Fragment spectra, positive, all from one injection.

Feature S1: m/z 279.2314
TALL, >20%: 67.0542 [C5H7+] 81.0697 [C6H9+] 95.0854 [C7H11+] 109.1010 [C8H13+] 123.1166 [C9H15+] 137.1322 [C10H17+] 279.2310 [C18H31O2+ (precursor)]
MEDIUM, 5-20%: 69.0698 [C5H9+] 83.0853 [C6H11+] 93.0697 [C7H9+] 121.1010 [C9H13+] 140.0340 149.0231 173.1321
What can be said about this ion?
Ion formula C18H31O2+; adduct and structure open. Likely class: Fatty Acyls. Elutes at 8.6 min.

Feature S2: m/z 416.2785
TALL, >20%: 58.0653 [C3H8N+] 134.0961 [C9H12N+] 157.1008 [C12H13+] 159.1165 [C12H15+] 200.0913 [C9H14NO4+] 214.1068 [C10H16NO4+] 253.1944 [C19H25+] 271.2050 [C19H27O+] 272.2085 312.1696 398.2692 [C25H36NO3+ (loss of H2O)]
MEDIUM, 5-20%: 69.0698 [C5H9+] 143.0810 168.1016 [C9H14NO2+]
What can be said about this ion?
Ion C25H38NO4+, likely [M+H]+ of C25H37NO4; structure open. Elutes at 8.6 min.
Chance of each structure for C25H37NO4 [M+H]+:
- 34% CC1CC(C)C2C(C=CC(C3(C)OC3C)C2C(=O)C2=C(O)C(C(C)C)N(C)C2=O)C1
- 66% not listed

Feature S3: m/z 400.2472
TALL, >20%: 105.0697 [C8H9+] 145.1009 [C11H13+] 196.0966 [C10H14NO3+] 201.1635 [C15H21+] 400.2467 [C24H34NO4+ (precursor)]
MEDIUM, 5-20%: 81.0698 [C6H9+] 84.0443 [C4H6NO+] 107.0854 [C8H11+] 152.0340 [C7H6NO3+] 159.1165 [C12H15+] 178.0860 [C10H12NO2+] 188.0552 202.1669 382.2364 [C24H32NO3+ (loss of H2O)]
Which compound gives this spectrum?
Level 3: C24H33NO4 | [M+H]+ | Altersetin or isomer | CC=CC=CC1C=CC2CC(C)CCC2C1(C)C(O)=C1C(=O)C(C(C)O)N=C1O The isomer CC=CC=CC1C=CC2CC(C)CCC2C1(C)C(=O)c1c(O)[nH]c(C(C)O)c1O fits about as well. Elutes at 8.9 min.

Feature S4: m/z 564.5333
TALL, >20%: 62.0602 [C2H8NO+] 282.2785 [C18H36NO+] 308.2940 [C20H38NO+] 326.3046 [C20H40NO2+]
MEDIUM, 5-20%: 283.2858 300.2890 [C18H38NO2+] 309.3014
SHORT, <5%: 57.0701 69.0699 95.0851 98.0598 301.2935 304.1539 327.3080
Annotation?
Ion C36H70NO3+, likely [M+H]+ of C36H69NO3; structure open. Likely class: Fatty Acyls. Elutes at 8.8 min.
Chance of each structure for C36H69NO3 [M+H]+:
- 19% N-hexadecanoyl-N-(2-hydroxyethyl)octadec-9-enamide, CCCCCCCCC=CCCCCCCCC(=O)N(CCO)C(=O)CCCCCCCCCCCCCCC
- 10% CCCCCCCCC=CCCCCCCCC(=O)NCCOC(=O)CCCCCCCCCCCCCCC (in silico)
- 7% CCCCCCCCC=CCCCCCCCC(=O)OCCNC(=O)CCCCCCCCCCCCCCC (in silico)
- 64% not listed

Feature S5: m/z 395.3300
TALL, >20%: 69.0699 [C5H9+] 83.0854 [C6H11+] 395.3305 [C28H43O+ (precursor)]
MEDIUM, 5-20%: 57.0701 [C4H9+] 81.0698 [C6H9+] 125.1322 [C9H17+] 182.1171 211.1479 [C16H19+] 213.1633 [C16H21+] 251.1790 [C19H23+] 253.1948 [C19H25+] 269.1890 [C19H25O+] 311.2368 [C22H31O+ (loss of C6H12)] 377.3193 [C28H41+ (loss of H2O)]
Identity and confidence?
Ion C28H43O+, likely [M+H]+ of C28H42O; structure open. Elutes at 9.0 min.
Chance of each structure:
- 34% CC(C)C(C)C=CC(C)C1CC=C2C3=C(CCC21C)C1(C)CCC(O)CC1=CC3 as [M+H]+
- 14% Cerevisterol, CC(C)C(C)C=CC(C)C1CCC2C3=CC(O)C4(O)CC(O)CCC4(C)C3CCC21C as [M+H-2H2O]+
- 52% not listed

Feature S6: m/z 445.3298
TALL, >20%: 57.0701 [C4H9+] 69.0699 [C5H9+] 83.0854 [C6H11+]
MEDIUM, 5-20%: 81.0699 [C6H9+] 95.0854 [C7H11+] 109.1010 [C8H13+] 125.1325 [C9H17+] 143.0701 [C7H11O3+] 161.1322 [C12H17+] 214.1069 285.1846 [C19H25O2+] 303.1945 [C19H27O3+] 427.3226 445.3299 [C28H45O4+ (precursor)]
Annotation?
Ion formula C28H45O4+; adduct and structure open. Elutes at 8.6 min.

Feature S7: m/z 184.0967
TALL, >20%: 125.0595 [C7H9O2+ (loss of C2H5NO)] 139.0752 [C8H11O2+ (loss of CH3NO)] 167.0700 [C9H11O3+ (loss of NH3)] 184.0961 [C9H14NO3+ (precursor)]
MEDIUM, 5-20%: 123.0438 [C7H7O2+ (loss of C2H7NO)] 142.0497 [C6H8NO3+ (loss of C3H6)] 157.0856 [C8H13O3+ (loss of HCN)] 166.0856 [C9H12NO2+ (loss of H2O)]
SHORT, <5%: 93.0698 [C7H9+ (loss of C2H5NO3)] 97.0647 [C6H9O+ (loss of C3H5NO2)] 111.0439 [C6H7O2+ (loss of C3H7NO)] 121.0646 [C8H9O+ (loss of CH5NO2)] 142.0861 [C7H12NO2+ (loss of C2H2O)] 165.0909
Identity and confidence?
Ion C9H14NO3+, likely [M+H]+ of C9H13NO3; structure open. Elutes at 8.9 min.
Chance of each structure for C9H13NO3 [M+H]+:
- 15% 3-Aipta, CC(=O)C1=C(O)C(C(C)C)NC1=O
- 85% not listed

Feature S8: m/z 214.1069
TALL, >20%: 172.0965 [C8H14NO3+ (loss of C2H2O)] 214.1070 [C10H16NO4+ (precursor)]
MEDIUM, 5-20%: 57.0701 [C4H9+] 85.0646 [C5H9O+] 86.0963 [C5H12N+] 196.0966 [C10H14NO3+ (loss of H2O)]
SHORT, <5%: 69.0699 88.0755 102.0184 112.0754 129.0909 140.0339 154.0860 173.0997
Annotation?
Ion formula C10H16NO4+; adduct and structure open. Elutes at 8.7 min.

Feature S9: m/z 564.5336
TALL, >20%: 62.0602 [C2H8NO+] 282.2786 [C18H36NO+] 308.2941 [C20H38NO+] 326.3046 [C20H40NO2+]
MEDIUM, 5-20%: 300.2891 [C18H38NO2+] 309.3002
SHORT, <5%: 81.0698 83.0854 95.0853 98.0596 182.1536 [C11H20NO+] 283.2863 301.2923 327.3082
Best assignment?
Ion C36H70NO3+, likely [M+H]+ of C36H69NO3; structure open. Elutes at 9.0 min.
Chance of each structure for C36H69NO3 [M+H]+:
- 19% N-hexadecanoyl-N-(2-hydroxyethyl)octadec-9-enamide, CCCCCCCCC=CCCCCCCCC(=O)N(CCO)C(=O)CCCCCCCCCCCCCCC
- 10% CCCCCCCCC=CCCCCCCCC(=O)NCCOC(=O)CCCCCCCCCCCCCCC (in silico)
- 7% CCCCCCCCC=CCCCCCCCC(=O)OCCNC(=O)CCCCCCCCCCCCCCC (in silico)
- 64% not listed

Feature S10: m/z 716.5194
TALL, >20%: 306.2785 [C20H36NO+] 575.5017 [C37H67O4+]
MEDIUM, 5-20%: 57.0701 [C4H9+] 67.0542 [C5H7+] 71.0854 [C5H11+] 81.0697 [C6H9+] 83.0854 [C6H11+] 85.1010 [C6H13+] 95.0854 [C7H11+] 109.1009 [C8H13+] 282.2784 [C18H36NO+] 307.2820 313.2730 [C19H37O3+] 576.5056
Best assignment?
Fragments are those of a phosphatidylethanolamine. Mass fits PE 34:2, C39H74NO8P, as [M+H]+. Elutes at 8.6 min.

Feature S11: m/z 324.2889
TALL, >20%: 62.0602 [C2H8NO+] 284.2941 324.2894 [C20H38NO2+ (precursor)]
MEDIUM, 5-20%: 67.0543 [C5H7+] 69.0698 [C5H9+] 81.0698 [C6H9+] 83.0854 [C6H11+] 95.0854 [C7H11+] 109.1010 [C8H13+]
SHORT, <5%: 57.0701 [C4H9+] 71.0855 [C5H11+] 97.1011 [C7H13+] 121.1010 306.2785 [C20H36NO+ (loss of H2O)]
Annotation?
[M+H]+ of NAE 18:2, C20H37NO2. Elutes at 8.9 min.

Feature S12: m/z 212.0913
TALL, >20%: 57.0701 [C4H9+] 170.0807 [C8H12NO3+ (loss of C2H2O)]
MEDIUM, 5-20%: 85.0647 [C5H9O+] 128.0340 [C5H6NO3+ (loss of C5H8O)] 140.0340 [C6H6NO3+ (loss of C4H8O)] 156.0653 [C7H10NO3+ (loss of C3H4O)] 170.0959 194.0807 [C10H12NO3+ (loss of H2O)] 212.0920 [C10H14NO4+ (precursor)]
SHORT, <5%: 88.0756 137.0598 152.0702 171.0993 194.1174
Annotation?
Ion formula C10H14NO4+; adduct and structure open. Elutes at 9.0 min.

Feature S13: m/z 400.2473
TALL, >20%: 145.1009 [C11H13+] 196.0966 [C10H14NO3+] 201.1634 [C15H21+] 400.2468 [C24H34NO4+ (precursor)]
MEDIUM, 5-20%: 81.0698 [C6H9+] 84.0443 [C4H6NO+] 105.0697 [C8H9+] 107.0853 [C8H11+] 152.0340 [C7H6NO3+] 159.1165 [C12H15+] 178.0860 [C10H12NO2+] 188.0551 202.1670 382.2364 [C24H32NO3+ (loss of H2O)]
Best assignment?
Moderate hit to Altersetin, CC=CC=CC1C=CC2CC(C)CCC2C1(C)C(O)=C1C(=O)C(C(C)O)N=C1O; C24H33NO4 as [M+H]+. The formula is firmer than the structure. The isomer CC=CC=CC1C=CC2CC(C)CCC2C1(C)C(=O)c1c(O)[nH]c(C(C)O)c1O fits about as well. Elutes at 8.8 min.

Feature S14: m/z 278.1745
TALL, >20%: 278.1745 [C16H24NO3+ (precursor)]
MEDIUM, 5-20%: 67.0542 [C5H7+] 81.0698 [C6H9+] 95.0854 [C7H11+] 109.1010 [C8H13+] 140.0340 [C6H6NO3+]
SHORT, <5%: 93.0697 [C7H9+] 97.1011 [C7H13+] 123.1166 [C9H15+] 135.1167 [C10H15+] 149.0231 [C8H5O3+] 154.0496 [C7H8NO3+] 182.0807 [C9H12NO3+ (loss of C7H12)] 208.0964 [C11H14NO3+ (loss of C5H10)]
Identity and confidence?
Ion C16H24NO3+, likely [M+H]+ of C16H23NO3; structure open. Elutes at 8.8 min.
Chance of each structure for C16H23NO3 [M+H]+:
- 18% Cordypyridone B, C=CC1(C)CC(C)CC(C)C1c1c(O)ccn(O)c1=O
- 8% CC1CC(C)C2c3c(ccn(O)c3=O)OC(C)C2(C)C1
- 4% Asperpyridone A, COn1ccc2c(c1=O)C1C(C)CC(C)CC1C(C)O2
- 4% Hypocrellutin A, CC1CC(C)C2c3c(ccn(O)c3=O)OC(C)(C1)C2C
- 3% Methyl pyridoxatin, C=CC1CC(C)CC(C)C1c1c(O)ccn(OC)c1=O
- 63% not listed

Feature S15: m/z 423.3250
TALL, >20%: 69.0699 [C5H9+] 81.0697 [C6H9+] 83.0854 [C6H11+] 173.0957 [C12H13O+] 299.1640 423.3276 [C29H43O2+ (precursor)]
MEDIUM, 5-20%: 57.0700 [C4H9+] 71.0855 [C5H11+] 95.0854 [C7H11+] 107.0854 [C8H11+] 109.1010 [C8H13+] 123.1165 [C9H15+] 165.0907 [C10H13O2+] 187.1114 [C13H15O+]
What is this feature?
Ion formula C29H43O2+; adduct and structure open. Elutes at 8.9 min.

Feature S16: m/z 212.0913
TALL, >20%: 57.0701 [C4H9+] 170.0809 [C8H12NO3+ (loss of C2H2O)]
MEDIUM, 5-20%: 85.0646 [C5H9O+] 128.0340 [C5H6NO3+ (loss of C5H8O)] 140.0340 [C6H6NO3+ (loss of C4H8O)] 156.0651 [C7H10NO3+ (loss of C3H4O)] 170.0959 212.0921 [C10H14NO4+ (precursor)]
SHORT, <5%: 70.0651 137.0594 152.0704 167.1063 194.0807 [C10H12NO3+ (loss of H2O)] 194.1171
Annotation?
Ion formula C10H14NO4+; adduct and structure open. Elutes at 8.8 min.

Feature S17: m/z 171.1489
TALL, >20%: 72.0443 [C3H6NO+ (loss of C6H13N)] 89.0708 [C3H9N2O+ (loss of C6H10)] 171.1488 [C9H19N2O+ (precursor)]
MEDIUM, 5-20%: 83.0854 [C6H11+ (loss of C3H8N2O)] 130.0497
SHORT, <5%: 55.0544 [C4H7+] 57.0701 [C4H9+] 69.0698 84.0443 [C4H6NO+ (loss of C5H13N)] 102.0181 107.0856 109.1010 [C8H13+ (loss of CH6N2O)] 111.0439 153.0911
Which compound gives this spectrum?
Ion C9H19N2O+, likely [M+H]+ of C9H18N2O; structure open. Elutes at 8.6 min.
Chance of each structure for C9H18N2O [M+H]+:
- 14% 3-Cyclohexyl-1,1-dimethylurea, CN(C)C(=O)NC1CCCCC1
- 86% not listed

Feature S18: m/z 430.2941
TALL, >20%: 170.1172 [C9H16NO2+ (piece *c1c(O)c(C(C)CC)n(C)c1O)] 182.1172 [C10H16NO2+] 214.1069 [C10H16NO4+] 412.2835 [C26H38NO3+ (loss of H2O)]
MEDIUM, 5-20%: 161.1321 [C12H17+] 163.1477 [C12H19+] 196.0965 [C10H14NO3+ (piece *C(=O)c1c(O)c(C(C)CC)n(C)c1O)] 215.1103 316.2262 [C20H30NO2+] 340.2262 [C22H30NO2+ (loss of C4H10O2)] 358.2367 [C22H32NO3+ (piece *C1C=CC2CC(C)CC(C)C2C1C(=O)c1c(O)c(C(C)CC)n(C)c1O)] 394.2728 [C26H36NO2+ (loss of 2 H2O)] 413.2869 430.2938 [C26H40NO4+ (precursor)]
Best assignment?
Level 2: C26H39NO4 | [M+H]+ | CCC(C)c1c(O)c(C(=O)C2C3C(C)CC(C)CC3C=CC2C2(C)OC2C)c(O)n1C. Elutes at 8.9 min.

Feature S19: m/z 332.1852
TALL, >20%: 152.0339 [C7H6NO3+] 163.1477 [C12H19+] 170.0444 [C7H8NO4+] 188.0550 304.1899 [C18H26NO3+ (loss of CO)] 332.1847 [C19H26NO4+ (precursor)]
MEDIUM, 5-20%: 81.0697 [C6H9+] 84.0442 [C4H6NO+] 102.0548 [C4H8NO2+] 107.0853 [C8H11+] 144.0652 [C6H10NO3+] 147.1165 [C11H15+] 189.1270 [C13H17O+] 314.1744 [C19H24NO3+ (loss of H2O)]
What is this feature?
Ion formula C19H26NO4+; adduct and structure open. Elutes at 8.6 min.

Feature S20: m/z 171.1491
TALL, >20%: 72.0443 [C3H6NO+ (loss of C6H13N)] 89.0708 [C3H9N2O+ (loss of C6H10)] 171.1488 [C9H19N2O+ (precursor)]
MEDIUM, 5-20%: 83.0853 [C6H11+ (loss of C3H8N2O)] 130.0497
SHORT, <5%: 55.0545 [C4H7+] 57.0700 69.0698 84.0442 [C4H6NO+ (loss of C5H13N)] 100.1121 102.0184 109.1010 111.0802 153.0908
Annotation?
Ion C9H19N2O+, likely [M+H]+ of C9H18N2O; structure open. Elutes at 9.0 min.
Chance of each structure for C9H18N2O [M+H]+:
- 14% 3-Cyclohexyl-1,1-dimethylurea, CN(C)C(=O)NC1CCCCC1
- 86% not listed

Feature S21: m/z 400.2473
TALL, >20%: 145.1009 [C11H13+] 196.0965 [C10H14NO3+] 201.1634 [C15H21+] 382.2364 [C24H32NO3+ (loss of H2O)] 400.2467 [C24H34NO4+ (precursor)]
MEDIUM, 5-20%: 81.0698 [C6H9+] 84.0442 [C4H6NO+] 105.0697 [C8H9+] 107.0854 [C8H11+] 152.0340 [C7H6NO3+] 159.1165 [C12H15+] 178.0859 [C10H12NO2+] 188.0550 202.1669
Identity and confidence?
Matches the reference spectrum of Altersetin. Formula C24H33NO4, ion [M+H]+, structure CC=CC=CC1C=CC2CC(C)CCC2C1(C)C(O)=C1C(=O)C(C(C)O)N=C1O. Could also be CC=CC=CC1C=CC2CC(C)CCC2C1(C)C(=O)c1c(O)[nH]c(C(C)O)c1O. Elutes at 8.6 min.

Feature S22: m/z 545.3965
TALL, >20%: 102.0371 [C4H8NS+] 132.0476 [C5H10NOS+] 149.0740 [C5H13N2OS+] 338.3045 [C21H40NO2+] 415.3342 [C23H47N2O2S+] 527.3863 [C29H55N2O4S+ (loss of H2O)]
MEDIUM, 5-20%: 71.0854 [C5H11+] 72.0443 [C3H6NO+] 78.0371 [C2H8NS+] 95.0853 [C7H11+] 131.0633 [C5H11N2S+] 261.1262 267.2677 [C18H35O+] 416.3371
Annotation?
Ion C29H57N2O5S+, likely [M+H]+ of C29H56N2O5S; structure open. Likely class: Fatty Acyls. Elutes at 8.7 min.
Chance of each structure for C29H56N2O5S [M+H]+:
- 21% CCCCCCCCCCCCCCCCCC(=O)SCCNC(=O)CCNC(=O)C(O)C(C)(C)CO (in silico)
- 79% not listed

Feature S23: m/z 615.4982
TALL, >20%: 67.0542 [C5H7+] 81.0697 [C6H9+] 95.0854 [C7H11+] 574.3493 615.4987 [C39H67O5+ (precursor)]
MEDIUM, 5-20%: 69.0699 [C5H9+] 83.0853 [C6H11+] 93.0697 [C7H9+] 107.0853 [C8H11+] 109.1011 [C8H13+] 121.1010 [C9H13+] 133.1010 [C10H13+] 135.1165 [C10H15+] 335.2576 [C21H35O3+]
Best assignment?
Ion C39H67O5+, likely [M+H]+ of C39H66O5; structure open. Likely class: Glycerolipids. Elutes at 8.6 min.

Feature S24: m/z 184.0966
TALL, >20%: 125.0595 [C7H9O2+ (loss of C2H5NO)] 139.0752 [C8H11O2+ (loss of CH3NO)] 167.0700 [C9H11O3+ (loss of NH3)] 184.0961 [C9H14NO3+ (precursor)]
MEDIUM, 5-20%: 123.0438 [C7H7O2+ (loss of C2H7NO)] 142.0497 [C6H8NO3+ (loss of C3H6)] 157.0856 [C8H13O3+ (loss of HCN)] 166.0855 [C9H12NO2+ (loss of H2O)]
SHORT, <5%: 97.0647 [C6H9O+ (loss of C3H5NO2)] 111.0439 [C6H7O2+ (loss of C3H7NO)] 121.0646 [C8H9O+ (loss of CH5NO2)] 141.9831 142.0860 [C7H12NO2+ (loss of C2H2O)] 165.0908
What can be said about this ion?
Ion C9H14NO3+, likely [M+H]+ of C9H13NO3; structure open. Elutes at 8.7 min.
Chance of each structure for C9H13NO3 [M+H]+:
- 15% 3-Aipta, CC(=O)C1=C(O)C(C(C)C)NC1=O
- 85% not listed

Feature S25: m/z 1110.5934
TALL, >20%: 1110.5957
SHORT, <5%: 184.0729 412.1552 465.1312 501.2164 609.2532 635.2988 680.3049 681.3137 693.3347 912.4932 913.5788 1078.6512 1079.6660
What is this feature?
Unknown. Elutes at 8.6 min.

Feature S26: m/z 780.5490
TALL, >20%: 86.0962 [C5H12N+] 146.9814 [C2H5NaO4P+] 184.0730 597.4841 721.4754 [C39H71NaO8P+ (loss of C3H9N)] 780.5491 [C42H80NNaO8P+ (precursor)]
MEDIUM, 5-20%: 57.0701 [C4H9+] 67.0542 [C5H7+] 71.0854 [C5H11+] 81.0697 [C6H9+] 95.0854 [C7H11+] 575.5020 598.4874 722.4796
What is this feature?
Ion C42H80NNaO8P+, likely [M+Na]+ of C42H80NO8P; structure open. Likely class: Glycerophospholipids. Elutes at 8.7 min.

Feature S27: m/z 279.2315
TALL, >20%: 67.0542 [C5H7+] 81.0698 [C6H9+] 95.0854 [C7H11+] 109.1010 [C8H13+] 123.1166 [C9H15+] 137.1322 [C10H17+] 149.0230 279.2306 [C18H31O2+ (precursor)]
MEDIUM, 5-20%: 69.0699 [C5H9+] 93.0697 [C7H9+] 107.0853 [C8H11+] 121.1010 [C9H13+] 135.1165 [C10H15+] 140.0340
What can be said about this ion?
Ion formula C18H31O2+; adduct and structure open. Elutes at 8.8 min.

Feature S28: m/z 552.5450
TALL, >20%: 170.1536 [C10H20NO+] 184.1693 [C11H22NO+] 552.5463 [C34H70N3O2+ (precursor)]
MEDIUM, 5-20%: 366.3720 [C24H48NO+]
SHORT, <5%: 57.0701 [C4H9+] 71.0855 [C5H11+] 72.0807 81.0698 85.1011 95.0854 113.0959 [C7H13O+] 171.1572 185.0805 535.5193
Annotation?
Ion C34H70N3O2+, likely [M+H]+ of C34H69N3O2; structure open. Likely class: Fatty Acyls. Elutes at 8.9 min.
Chance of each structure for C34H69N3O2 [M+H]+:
- 12% CCCCCCCCCCCCCCCCCCCC(=O)NCCCCNCCCNC(=O)CCCCCC (in silico)
- 88% not listed

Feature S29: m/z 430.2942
TALL, >20%: 170.1172 [C9H16NO2+ (piece *c1c(O)c(C(C)CC)n(C)c1O)] 182.1172 [C10H16NO2+] 214.1069 [C10H16NO4+] 412.2835 [C26H38NO3+ (loss of H2O)]
MEDIUM, 5-20%: 161.1321 [C12H17+] 163.1477 [C12H19+] 196.0963 [C10H14NO3+ (piece *C(=O)c1c(O)c(C(C)CC)n(C)c1O)] 215.1105 316.2264 [C20H30NO2+] 340.2261 [C22H30NO2+ (loss of C4H10O2)] 358.2369 [C22H32NO3+ (piece *C1C=CC2CC(C)CC(C)C2C1C(=O)c1c(O)c(C(C)CC)n(C)c1O)] 394.2731 [C26H36NO2+ (loss of 2 H2O)] 413.2868 430.2937 [C26H40NO4+ (precursor)]
Identity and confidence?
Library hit: CC1CC(C)CC2C=CC(C3(C)OC3C)C(C(=O)c3c(O)c(C(C)CC)n(C)c3O)C12; C26H39NO4; [M+H]+. Elutes at 8.7 min.

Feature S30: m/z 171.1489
TALL, >20%: 72.0443 [C3H6NO+ (loss of C6H13N)] 89.0708 [C3H9N2O+ (loss of C6H10)] 171.1488 [C9H19N2O+ (precursor)]
MEDIUM, 5-20%: 83.0854 [C6H11+ (loss of C3H8N2O)] 130.0497
SHORT, <5%: 55.0545 [C4H7+] 81.0699 84.0442 [C4H6NO+ (loss of C5H13N)] 100.1118 102.0182 107.0854 109.1010 [C8H13+ (loss of CH6N2O)] 111.0441 153.0907
What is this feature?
Ion C9H19N2O+, likely [M+H]+ of C9H18N2O; structure open. Elutes at 8.8 min.
Chance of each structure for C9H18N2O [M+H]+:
- 14% 3-Cyclohexyl-1,1-dimethylurea, CN(C)C(=O)NC1CCCCC1
- 86% not listed

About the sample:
Source: Alternaria
Mass spectrometer: Q Exactive
Sample: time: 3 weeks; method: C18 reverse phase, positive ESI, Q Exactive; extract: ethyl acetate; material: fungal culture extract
Data set: Chemical and Genetic Fungal Diversity
Repository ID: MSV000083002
